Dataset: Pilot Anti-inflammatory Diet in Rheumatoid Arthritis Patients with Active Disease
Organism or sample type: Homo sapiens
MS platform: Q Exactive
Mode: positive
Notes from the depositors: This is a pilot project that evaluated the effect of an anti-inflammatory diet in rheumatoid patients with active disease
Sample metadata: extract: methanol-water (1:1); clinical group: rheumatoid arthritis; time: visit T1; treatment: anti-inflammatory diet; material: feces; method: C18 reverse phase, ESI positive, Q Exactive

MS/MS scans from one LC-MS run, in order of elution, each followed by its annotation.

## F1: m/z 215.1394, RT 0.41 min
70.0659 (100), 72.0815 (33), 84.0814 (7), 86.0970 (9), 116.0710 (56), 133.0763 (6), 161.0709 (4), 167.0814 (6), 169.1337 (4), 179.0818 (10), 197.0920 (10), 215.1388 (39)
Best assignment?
Ion C10H19N2O3+, likely [M+H]+ of C10H18N2O3; structure open. Class: Carboxylic acids and derivatives.
Assigned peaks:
215.1388: precursor
169.1337: C9H17N2O+ loss of CH2O2
167.0814: C8H11N2O2+ loss of C2H8O
133.0763: C8H9N2+ loss of C2H10O3
116.0710: C5H10NO2+ loss of C5H9NO
86.0970: C5H12N+ loss of C5H7NO3
84.0814: C5H10N+ loss of C5H9NO3
72.0815: C4H10N+ loss of C6H9NO3
70.0659: C4H8N+ loss of C6H11NO3

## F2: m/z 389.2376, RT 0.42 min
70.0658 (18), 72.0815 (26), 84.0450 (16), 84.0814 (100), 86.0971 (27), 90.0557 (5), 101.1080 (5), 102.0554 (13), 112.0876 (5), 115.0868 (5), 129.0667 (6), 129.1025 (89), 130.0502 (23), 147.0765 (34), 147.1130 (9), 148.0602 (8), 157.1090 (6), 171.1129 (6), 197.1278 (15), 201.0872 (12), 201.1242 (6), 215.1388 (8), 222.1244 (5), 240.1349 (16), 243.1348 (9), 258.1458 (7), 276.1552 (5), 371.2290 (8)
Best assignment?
No confident match or formula.

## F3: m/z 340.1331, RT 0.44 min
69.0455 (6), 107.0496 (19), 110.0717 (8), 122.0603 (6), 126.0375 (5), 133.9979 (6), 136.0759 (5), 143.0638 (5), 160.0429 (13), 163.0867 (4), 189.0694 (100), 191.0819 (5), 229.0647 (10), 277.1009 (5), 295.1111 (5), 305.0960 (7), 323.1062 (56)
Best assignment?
Ion formula C15H22N3O4S+; adduct and structure open. Class: Carboxylic acids and derivatives.
Assigned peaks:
323.1062: C15H19N2O4S+ loss of NH3
305.0960: C15H17N2O3S+ loss of H2O + NH3
295.1111: C14H19N2O3S+ loss of CH3NO
277.1009: C14H17N2O2S+ loss of CH5NO2
229.0647: C9H13N2O3S+ loss of C6H9NO
191.0819: C10H11N2O2+ loss of C5H11NO2S
189.0694: C7H13N2O2S+ loss of C8H9NO2
163.0867: C9H11N2O+ loss of C6H11NO3S
160.0429: C6H10NO2S+ loss of C9H12N2O2
143.0638: C6H11N2S+ loss of C9H11NO4
136.0759: C8H10NO+
126.0375: C6H8NS+
122.0603: C7H8NO+
110.0717: C5H8N3+
107.0496: C7H7O+
69.0455: C3H5N2+

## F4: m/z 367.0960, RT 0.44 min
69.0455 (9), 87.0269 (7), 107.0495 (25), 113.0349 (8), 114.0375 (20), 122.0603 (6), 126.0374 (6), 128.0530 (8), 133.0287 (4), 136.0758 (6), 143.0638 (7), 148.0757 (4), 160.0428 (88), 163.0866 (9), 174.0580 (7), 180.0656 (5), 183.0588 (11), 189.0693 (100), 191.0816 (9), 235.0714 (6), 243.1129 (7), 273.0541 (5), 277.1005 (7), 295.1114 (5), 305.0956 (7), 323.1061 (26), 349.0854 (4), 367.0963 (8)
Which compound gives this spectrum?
Ion C16H19N2O6S+, likely [M+H]+ of C16H18N2O6S; structure open.
Assigned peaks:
367.0963: precursor
349.0854: C16H17N2O5S+ loss of H2O
323.1061: C15H19N2O4S+ loss of CO2
305.0956: C15H17N2O3S+ loss of CH2O3
295.1114: C14H19N2O3S+ loss of C2O3
277.1005: C14H17N2O2S+ loss of C2H2O4
273.0541: C10H13N2O5S+ loss of C6H6O
243.1129: C14H15N2O2+ loss of C2H4O4S
235.0714: C11H11N2O4+ loss of C5H8O2S
191.0816: C10H11N2O2+ loss of C6H8O4S
189.0693: C7H13N2O2S+ loss of C9H6O4
183.0588: C8H11N2OS+ loss of C8H8O5
180.0656: C9H10NO3+ loss of C7H9NO3S
174.0580: C7H12NO2S+ loss of C9H7NO4
163.0866: C9H11N2O+
160.0428: C6H10NO2S+
148.0757: C9H10NO+
143.0638: C6H11N2S+
136.0758: C8H10NO+
133.0287: C8H5O2+
128.0530: C6H10NS+
126.0374: C6H8NS+
122.0603: C7H8NO+
114.0375: C5H8NS+
113.0349: C4H5N2O2+
107.0495: C7H7O+
87.0269: C4H7S+
69.0455: C3H5N2+

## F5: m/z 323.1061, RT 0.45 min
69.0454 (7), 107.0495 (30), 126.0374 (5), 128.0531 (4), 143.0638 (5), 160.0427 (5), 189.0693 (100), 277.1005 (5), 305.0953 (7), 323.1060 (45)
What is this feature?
Ion formula C15H19N2O4S+; adduct and structure open. May be an in-source fragment of F3.
Assigned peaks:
323.1060: precursor
305.0953: C15H17N2O3S+ loss of H2O
277.1005: C14H17N2O2S+ loss of CH2O2
189.0693: C7H13N2O2S+ loss of C8H6O2
160.0427: C6H10NO2S+ loss of C9H9NO2
143.0638: C6H11N2S+ loss of C9H8O4
128.0531: C6H10NS+ loss of C9H9NO4
126.0374: C6H8NS+ loss of C9H11NO4
107.0495: C7H7O+
69.0454: C3H5N2+

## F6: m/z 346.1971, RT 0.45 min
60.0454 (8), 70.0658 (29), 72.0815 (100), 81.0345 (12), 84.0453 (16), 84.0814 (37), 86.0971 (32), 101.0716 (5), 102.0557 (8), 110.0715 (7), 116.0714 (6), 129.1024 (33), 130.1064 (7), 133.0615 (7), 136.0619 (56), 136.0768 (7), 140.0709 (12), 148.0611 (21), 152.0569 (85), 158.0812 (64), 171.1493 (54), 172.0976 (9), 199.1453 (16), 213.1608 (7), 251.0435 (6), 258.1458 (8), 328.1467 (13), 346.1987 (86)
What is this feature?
Ion C15H28N3O6+, likely [M+H]+ of C15H27N3O6; structure open.
Ranked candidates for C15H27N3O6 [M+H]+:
Val-Val-Glu, CC(C)C(N)C(=O)NC(C(=O)NC(CCC(=O)O)C(=O)O)C(C)C: 13%
Val-Glu-Val, CC(C)C(N)C(=O)NC(CCC(=O)O)C(=O)NC(C(=O)O)C(C)C: 3%
not listed: 84%
Assigned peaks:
346.1987: precursor
258.1458: C11H20N3O4+ loss of C4H8O2
213.1608: C11H21N2O2+ loss of C4H7NO4
199.1453: C10H19N2O2+ loss of C5H9NO4
172.0976: C8H14NO3+ loss of C7H14N2O3
171.1493: C9H19N2O+ loss of C6H9NO5
158.0812: C7H12NO3+ loss of C8H16N2O3
148.0611: C5H10NO4+ loss of C10H18N2O2
140.0709: C7H10NO2+
136.0768: C8H10NO+
133.0615: C4H9N2O3+
129.1024: C6H13N2O+
116.0714: C5H10NO2+
110.0715: C5H8N3+
102.0557: C4H8NO2+
101.0716: C4H9N2O+
86.0971: C5H12N+
84.0814: C5H10N+
84.0453: C4H6NO+
81.0345: C5H5O+
72.0815: C4H10N+
70.0658: C4H8N+
60.0454: C2H6NO+

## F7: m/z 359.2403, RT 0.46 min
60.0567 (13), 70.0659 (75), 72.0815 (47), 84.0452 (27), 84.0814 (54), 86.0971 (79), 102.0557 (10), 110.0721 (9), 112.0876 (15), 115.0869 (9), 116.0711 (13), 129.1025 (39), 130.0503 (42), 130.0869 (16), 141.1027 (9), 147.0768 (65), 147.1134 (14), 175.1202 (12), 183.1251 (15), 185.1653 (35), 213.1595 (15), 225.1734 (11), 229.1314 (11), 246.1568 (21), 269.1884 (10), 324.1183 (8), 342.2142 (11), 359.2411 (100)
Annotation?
Ion C15H31N6O4+, likely [M+H]+ of C15H30N6O4; structure open. Class: Polypeptides.
Assigned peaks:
359.2411: precursor
342.2142: C15H28N5O4+ loss of NH3
246.1568: C9H20N5O3+ loss of C6H11NO
213.1595: C11H21N2O2+ loss of C4H10N4O2
185.1653: C10H21N2O+ loss of C5H10N4O3
183.1251: C8H15N4O+ loss of C7H16N2O3
175.1202: C6H15N4O2+ loss of C9H16N2O2
147.1134: C6H15N2O2+
147.0768: C5H11N2O3+
141.1027: C7H13N2O+
130.0869: C6H12NO2+
130.0503: C5H8NO3+
129.1025: C6H13N2O+
116.0711: C5H10NO2+
115.0869: C5H11N2O+
112.0876: C5H10N3+
110.0721: C5H8N3+
102.0557: C4H8NO2+
86.0971: C5H12N+
84.0814: C5H10N+
84.0452: C4H6NO+
72.0815: C4H10N+
70.0659: C4H8N+

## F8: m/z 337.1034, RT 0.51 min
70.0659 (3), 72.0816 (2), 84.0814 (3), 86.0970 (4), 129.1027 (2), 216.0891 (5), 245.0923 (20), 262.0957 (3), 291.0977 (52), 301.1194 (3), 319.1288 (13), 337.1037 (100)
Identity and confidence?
Tentative composition C15H17N2O7+.
Assigned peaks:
337.1037: precursor
291.0977: C14H15N2O5+ loss of CH2O2
245.0923: C13H13N2O3+ loss of C2H4O4
86.0970: C5H12N+
84.0814: C5H10N+
72.0816: C4H10N+
70.0659: C4H8N+

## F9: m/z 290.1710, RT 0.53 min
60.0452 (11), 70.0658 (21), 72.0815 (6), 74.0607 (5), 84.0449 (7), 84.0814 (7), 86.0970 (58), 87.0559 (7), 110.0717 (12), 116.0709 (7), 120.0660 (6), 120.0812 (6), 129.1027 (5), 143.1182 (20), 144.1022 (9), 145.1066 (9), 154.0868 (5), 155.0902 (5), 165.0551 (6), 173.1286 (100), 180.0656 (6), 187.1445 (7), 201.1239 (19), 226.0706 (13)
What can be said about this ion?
Ion C12H24N3O5+, likely [M+H]+ of C12H23N3O5; structure open.
Ranked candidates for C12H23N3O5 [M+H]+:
Gly-Thr-Ile, CCC(C)C(NC(=O)C(NC(=O)CN)C(C)O)C(=O)O: 8%
Ser-Ala-Ile, CCC(C)C(NC(=O)C(C)NC(=O)C(N)CO)C(=O)O: 4%
Gly-Ile-Thr, CCC(C)C(NC(=O)CN)C(=O)NC(C(=O)O)C(C)O: 4%
not listed: 84%
Assigned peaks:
201.1239: C9H17N2O3+ loss of C3H7NO2
187.1445: C9H19N2O2+ loss of C3H5NO3
180.0656: C9H10NO3+ loss of C3H14N2O2
173.1286: C8H17N2O2+ loss of C4H7NO3
165.0551: C9H9O3+ loss of C3H15N3O2
154.0868: C8H12NO2+ loss of C4H12N2O3
144.1022: C7H14NO2+ loss of C5H10N2O3
143.1182: C7H15N2O+ loss of C5H9NO4
129.1027: C6H13N2O+ loss of C6H11NO4
120.0812: C8H10N+ loss of C4H14N2O5
120.0660: C4H10NO3+ loss of C8H14N2O2
116.0709: C5H10NO2+ loss of C7H14N2O3
110.0717: C5H8N3+ loss of C7H16O5
87.0559: C3H7N2O+
86.0970: C5H12N+
84.0814: C5H10N+
84.0449: C4H6NO+
74.0607: C3H8NO+
72.0815: C4H10N+
70.0658: C4H8N+
60.0452: C2H6NO+

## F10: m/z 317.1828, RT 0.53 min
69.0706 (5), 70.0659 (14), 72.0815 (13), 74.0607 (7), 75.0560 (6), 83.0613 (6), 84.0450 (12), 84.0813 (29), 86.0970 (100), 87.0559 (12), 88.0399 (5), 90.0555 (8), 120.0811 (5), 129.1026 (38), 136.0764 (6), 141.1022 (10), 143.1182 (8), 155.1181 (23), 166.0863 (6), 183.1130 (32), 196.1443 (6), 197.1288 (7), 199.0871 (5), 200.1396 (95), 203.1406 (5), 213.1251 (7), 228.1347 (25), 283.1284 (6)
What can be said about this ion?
Ion C13H25N4O5+, likely [M+H]+ of C13H24N4O5; structure open.
Ranked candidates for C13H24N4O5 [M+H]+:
Asn-Ile-Ala, CCC(C)C(NC(=O)C(N)CC(N)=O)C(=O)NC(C)C(=O)O: 41%
Asn-Leu-Ala, CC(C)CC(NC(=O)C(N)CC(N)=O)C(=O)NC(C)C(=O)O: 7%
not listed: 52%
Assigned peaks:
228.1347: C10H18N3O3+ loss of C3H7NO2
203.1406: C9H19N2O3+ loss of C4H6N2O2
200.1396: C9H18N3O2+ loss of C4H7NO3
199.0871: C12H11N2O+ loss of CH14N2O4
197.1288: C10H17N2O2+ loss of C3H8N2O3
196.1443: C10H18N3O+ loss of C3H7NO4
183.1130: C9H15N2O2+ loss of C4H10N2O3
166.0863: C9H12NO2+ loss of C4H13N3O3
155.1181: C8H15N2O+ loss of C5H10N2O4
143.1182: C7H15N2O+ loss of C6H10N2O4
141.1022: C7H13N2O+ loss of C6H12N2O4
136.0764: C8H10NO+ loss of C5H15N3O4
129.1026: C6H13N2O+ loss of C7H12N2O4
120.0811: C8H10N+ loss of C5H15N3O5
90.0555: C3H8NO2+
88.0399: C3H6NO2+
87.0559: C3H7N2O+
86.0970: C5H12N+
84.0813: C5H10N+
84.0450: C4H6NO+
83.0613: C4H7N2+
75.0560: C2H7N2O+
74.0607: C3H8NO+
72.0815: C4H10N+
70.0659: C4H8N+
69.0706: C5H9+

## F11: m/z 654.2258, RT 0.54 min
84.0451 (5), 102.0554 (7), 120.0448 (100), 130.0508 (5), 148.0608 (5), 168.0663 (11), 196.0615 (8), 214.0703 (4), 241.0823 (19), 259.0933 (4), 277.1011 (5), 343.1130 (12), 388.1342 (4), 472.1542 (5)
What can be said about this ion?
Ion C27H36N5O14+, likely [M+H]+ of C27H35N5O14; structure open. Class: Carboxylic acids and derivatives.
Ranked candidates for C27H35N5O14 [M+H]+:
Nc1ccc(C(=O)NC(CCC(=O)NC(CCC(=O)NC(CCC(=O)NC(CCC(=O)O)C(=O)O)C(=O)O)C(=O)O)C(=O)O)cc1 (in silico): 22%
not listed: 78%
Assigned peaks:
472.1542: C14H26N5O13+ loss of C13H10O
277.1011: C22H13+
259.0933: C10H15N2O6+
241.0823: C10H13N2O5+
168.0663: C8H10NO3+
148.0608: C5H10NO4+
130.0508: C5H8NO3+
120.0448: C7H6NO+
102.0554: C4H8NO2+
84.0451: C4H6NO+

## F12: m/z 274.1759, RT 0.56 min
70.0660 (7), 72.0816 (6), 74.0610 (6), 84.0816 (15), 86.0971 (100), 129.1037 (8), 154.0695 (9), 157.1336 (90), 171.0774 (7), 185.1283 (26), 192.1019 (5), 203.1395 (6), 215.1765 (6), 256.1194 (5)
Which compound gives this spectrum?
Ion C12H24N3O4+, likely [M+H]+ of C12H23N3O4; structure open. Class: Polypeptides.
Ranked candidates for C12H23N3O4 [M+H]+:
Ile-Ala-Ala, CCC(C)C(N)C(=O)NC(C)C(=O)NC(C)C(=O)O: 15%
Leu-Ala-Ala, CC(C)CC(N)C(=O)NC(C)C(=O)NC(C)C(=O)O: 11%
not listed: 74%
Assigned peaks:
215.1765: C11H23N2O2+ loss of CHNO2
203.1395: C9H19N2O3+ loss of C3H5NO
192.1019: C11H14NO2+ loss of CH10N2O2
185.1283: C9H17N2O2+ loss of C3H7NO2
171.0774: C7H11N2O3+ loss of C5H13NO
157.1336: C8H17N2O+ loss of C4H7NO3
86.0971: C5H12N+ loss of C7H12N2O4
84.0816: C5H10N+ loss of C7H14N2O4
74.0610: C3H8NO+
72.0816: C4H10N+
70.0660: C4H8N+

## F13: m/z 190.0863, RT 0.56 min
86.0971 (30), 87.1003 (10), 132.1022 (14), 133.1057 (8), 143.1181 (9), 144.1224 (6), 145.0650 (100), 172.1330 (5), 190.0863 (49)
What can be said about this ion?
Ion formula C11H12NO2+; adduct and structure open.
Assigned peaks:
190.0863: precursor
145.0650: C10H9O+ loss of CH3NO

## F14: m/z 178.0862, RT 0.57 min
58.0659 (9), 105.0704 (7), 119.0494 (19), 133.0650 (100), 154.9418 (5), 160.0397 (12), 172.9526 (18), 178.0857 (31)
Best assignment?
Ion formula C10H12NO2+; adduct and structure open.
Assigned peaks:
178.0857: precursor
133.0650: C9H9O+ loss of CH3NO
119.0494: C8H7O+ loss of C2H5NO
105.0704: C8H9+ loss of C2H3NO2
58.0659: C3H8N+ loss of C7H4O2

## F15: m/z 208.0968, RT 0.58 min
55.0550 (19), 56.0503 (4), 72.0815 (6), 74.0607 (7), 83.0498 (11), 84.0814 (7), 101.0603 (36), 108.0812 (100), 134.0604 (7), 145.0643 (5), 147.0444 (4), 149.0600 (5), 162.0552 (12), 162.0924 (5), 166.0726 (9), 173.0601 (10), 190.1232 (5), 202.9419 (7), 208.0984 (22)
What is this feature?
Ion formula C11H14NO3+; adduct and structure open.
Assigned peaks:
208.0984: precursor
173.0601: C11H9O2+ loss of H2O + NH3
162.0924: C10H12NO+ loss of CH2O2
162.0552: C9H8NO2+ loss of C2H6O
149.0600: C9H9O2+ loss of C2H5NO
147.0444: C9H7O2+ loss of C2H7NO
145.0643: C10H9O+ loss of CH5NO2
134.0604: C8H8NO+ loss of C3H6O2
108.0812: C7H10N+ loss of C4H4O3
101.0603: C5H9O2+ loss of C6H5NO
84.0814: C5H10N+ loss of C6H4O3
83.0498: C5H7O+ loss of C6H7NO2
74.0607: C3H8NO+ loss of C8H6O2
72.0815: C4H10N+ loss of C7H4O3
56.0503: C3H6N+ loss of C8H8O3
55.0550: C4H7+ loss of C7H7NO3

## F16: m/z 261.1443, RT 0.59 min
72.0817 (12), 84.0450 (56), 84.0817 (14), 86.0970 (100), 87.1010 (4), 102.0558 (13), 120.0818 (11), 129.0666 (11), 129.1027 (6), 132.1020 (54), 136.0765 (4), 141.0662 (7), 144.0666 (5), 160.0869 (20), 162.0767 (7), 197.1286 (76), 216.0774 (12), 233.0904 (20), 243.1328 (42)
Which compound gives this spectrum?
Ion C11H21N2O5+, likely [M+H]+ of C11H20N2O5; structure open. Class: Carboxylic acids and derivatives.
Ranked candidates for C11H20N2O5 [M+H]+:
glutamylisoleucine, CCC(C)C(NC(=O)C(N)CCC(=O)O)C(=O)O: 43%
Glu-Leu, CC(C)CC(NC(=O)C(N)CCC(=O)O)C(=O)O: 3%
gamma-Glu-Ile, CCC(C)C(NC(=O)CCC(N)C(=O)O)C(=O)O: 3%
not listed: 51%
Assigned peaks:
197.1286: C10H17N2O2+ loss of CH2O2 + H2O
162.0767: C6H12NO4+ loss of C5H9NO
144.0666: C6H10NO3+ loss of C5H11NO2
141.0662: C6H9N2O2+ loss of C5H12O3
136.0765: C8H10NO+ loss of C3H11NO4
132.1020: C6H14NO2+ loss of C5H7NO3
129.1027: C6H13N2O+ loss of C5H8O4
129.0666: C5H9N2O2+ loss of C6H12O3
120.0818: C8H10N+ loss of C3H11NO5
102.0558: C4H8NO2+ loss of C7H13NO3
86.0970: C5H12N+ loss of C6H9NO5
84.0817: C5H10N+ loss of C6H11NO5
84.0450: C4H6NO+ loss of C7H15NO4
72.0817: C4H10N+ loss of C7H11NO5

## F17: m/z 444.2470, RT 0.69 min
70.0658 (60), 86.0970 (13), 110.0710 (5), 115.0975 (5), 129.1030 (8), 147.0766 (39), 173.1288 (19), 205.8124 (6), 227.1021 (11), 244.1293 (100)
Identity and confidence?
Ion C19H34N5O7+, likely [M+H]+ of C19H33N5O7; structure open.
Assigned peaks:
244.1293: C10H18N3O4+
227.1021: C8H13N5O3+•
173.1288: C8H17N2O2+
147.0766: C5H11N2O3+
129.1030: C6H13N2O+
115.0975: C4H11N4+
110.0710: C5H8N3+
86.0970: C5H12N+
70.0658: C4H8N+

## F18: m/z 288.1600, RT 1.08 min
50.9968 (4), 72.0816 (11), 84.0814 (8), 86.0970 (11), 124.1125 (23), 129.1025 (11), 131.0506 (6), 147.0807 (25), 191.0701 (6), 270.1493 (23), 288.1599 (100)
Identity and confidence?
Tentative composition C17H22NO3+.
Ranked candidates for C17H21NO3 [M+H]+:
CN1C2CCC1CC(OC(=O)C=Cc1ccc(O)cc1)C2 (in silico): 7%
CN1C2CCC1CC(OC(=O)C(C=O)c1ccccc1)C2: 6%
not listed: 87%
Assigned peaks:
288.1599: precursor
270.1493: C17H20NO2+ loss of H2O
191.0701: C11H11O3+ loss of C6H11N
147.0807: C10H11O+ loss of C7H11NO2
124.1125: C8H14N+ loss of C9H8O3
86.0970: C5H12N+
84.0814: C5H10N+
72.0816: C4H10N+

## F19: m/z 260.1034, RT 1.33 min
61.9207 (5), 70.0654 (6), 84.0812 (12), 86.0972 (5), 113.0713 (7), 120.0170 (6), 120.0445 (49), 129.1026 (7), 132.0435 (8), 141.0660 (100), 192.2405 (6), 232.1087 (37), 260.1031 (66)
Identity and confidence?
Formula only (level 4): C13H13N3O3, [M+H]+.
Assigned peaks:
260.1031: precursor
232.1087: C12H14N3O2+ loss of CO
141.0660: C6H9N2O2+ loss of C7H5NO
120.0445: C7H6NO+ loss of C6H8N2O2
113.0713: C5H9N2O+ loss of C8H5NO2
84.0812: C5H10N+ loss of C8H4N2O3
70.0654: C4H8N+ loss of C9H6N2O3

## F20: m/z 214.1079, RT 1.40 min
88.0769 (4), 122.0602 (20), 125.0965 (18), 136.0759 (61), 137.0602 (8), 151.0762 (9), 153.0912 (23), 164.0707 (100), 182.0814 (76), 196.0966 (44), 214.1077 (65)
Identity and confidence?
Ion C10H16NO4+, likely [M+H]+ of C10H15NO4; structure open.
Assigned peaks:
214.1077: precursor
196.0966: C10H14NO3+ loss of H2O
182.0814: C9H12NO3+ loss of CH4O
164.0707: C9H10NO2+ loss of CH6O2
153.0912: C9H13O2+ loss of CH3NO2
151.0762: C9H11O2+ loss of CH5NO2
137.0602: C8H9O2+ loss of C2H7NO2
136.0759: C8H10NO+ loss of C2H6O3
125.0965: C8H13O+ loss of C2H3NO3
122.0602: C7H8NO+ loss of C3H8O3
88.0769: C4H10NO+ loss of C6H6O3

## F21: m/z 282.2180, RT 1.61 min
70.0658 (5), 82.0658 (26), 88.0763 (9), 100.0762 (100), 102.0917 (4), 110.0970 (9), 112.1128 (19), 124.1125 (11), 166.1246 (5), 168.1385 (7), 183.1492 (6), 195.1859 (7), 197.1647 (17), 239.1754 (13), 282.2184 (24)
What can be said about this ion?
Ion formula C15H28N3O2+; adduct and structure open.
Assigned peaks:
282.2184: precursor
239.1754: C13H23N2O2+ loss of C2H5N
197.1647: C11H21N2O+ loss of C4H7NO
195.1859: C12H23N2+ loss of C3H5NO2
183.1492: C10H19N2O+ loss of C5H9NO
168.1385: C10H18NO+ loss of C5H10N2O
124.1125: C8H14N+ loss of C7H14N2O2
112.1128: C7H14N+ loss of C8H14N2O2
110.0970: C7H12N+ loss of C8H16N2O2
102.0917: C5H12NO+ loss of C10H16N2O
100.0762: C5H10NO+ loss of C10H18N2O
88.0763: C4H10NO+ loss of C11H18N2O
82.0658: C5H8N+
70.0658: C4H8N+

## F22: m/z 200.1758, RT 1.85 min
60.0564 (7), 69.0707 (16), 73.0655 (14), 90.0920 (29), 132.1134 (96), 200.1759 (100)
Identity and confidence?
Ion C10H22N3O+, likely [M+H]+ of C10H21N3O; structure open. Class: Organonitrogen compounds.
Ranked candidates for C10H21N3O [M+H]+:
CC(C)=CCNC(=N)NCCCCO (in silico): 13%
CC(C)=CCN(CCCCO)C(=N)N (in silico): 3%
not listed: 84%
Assigned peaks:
200.1759: precursor
132.1134: C5H14N3O+ loss of C5H8
90.0920: C4H12NO+ loss of C6H10N2
73.0655: C4H9O+ loss of C6H13N3
69.0707: C5H9+ loss of C5H13N3O
